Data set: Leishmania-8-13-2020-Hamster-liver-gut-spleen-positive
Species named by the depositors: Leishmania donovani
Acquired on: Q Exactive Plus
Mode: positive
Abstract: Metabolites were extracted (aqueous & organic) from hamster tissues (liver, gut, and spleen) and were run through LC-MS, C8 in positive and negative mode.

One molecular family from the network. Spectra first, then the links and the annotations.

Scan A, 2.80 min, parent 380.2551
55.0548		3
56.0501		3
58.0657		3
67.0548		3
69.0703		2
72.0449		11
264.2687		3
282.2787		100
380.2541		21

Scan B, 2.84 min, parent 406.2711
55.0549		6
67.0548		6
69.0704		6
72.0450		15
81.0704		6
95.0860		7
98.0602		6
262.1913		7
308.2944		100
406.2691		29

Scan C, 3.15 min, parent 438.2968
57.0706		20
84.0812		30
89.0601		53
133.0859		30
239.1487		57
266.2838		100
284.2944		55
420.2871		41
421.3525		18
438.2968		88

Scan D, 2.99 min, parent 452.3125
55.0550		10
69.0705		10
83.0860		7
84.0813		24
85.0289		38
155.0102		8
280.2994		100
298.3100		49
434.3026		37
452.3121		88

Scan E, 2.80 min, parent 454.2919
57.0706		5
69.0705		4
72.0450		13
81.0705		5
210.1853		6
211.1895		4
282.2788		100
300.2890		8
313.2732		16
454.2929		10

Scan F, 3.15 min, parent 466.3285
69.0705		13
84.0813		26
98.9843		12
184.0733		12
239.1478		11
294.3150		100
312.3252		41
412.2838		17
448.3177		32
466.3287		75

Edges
C to F: +28.0317, +C2H4
D to F: +14.0160, +CH2
D to E: +1.9794, +O -CH2
A to E: +74.0368, +C3H6O2
A to B: +26.0160, +C2H2

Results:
C: Lipid LPE O-16:1 (C21H44NO6P, [M+H]+); chains and positions are not fixed. (p = 0.90)
F: Likely formula C23H48NO6P ([M+H]+, ion C23H49NO6P+). Likely class: Glycerophospholipids.
D: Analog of LPE O-18:2; mass difference -12.0000, -C. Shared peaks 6, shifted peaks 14. Ion C22H47NO6P+, neutral C22H46NO6P. The formula is firmer than the structure.
E: Likely formula C21H44NO7P ([M+H]+, ion C21H45NO7P+). Likely class: Glycerophospholipids.
A: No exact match. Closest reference: SPBP 17:0;O2 ([M+H]+ 368.2560), shifted by +12.0000 (+C). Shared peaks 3, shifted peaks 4. Likely C18H38NO5P, observed as [M+H]+. The scaffold is a hypothesis.
B: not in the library; C20H40NO5P as [M+H]+, related to A by +C2H2.
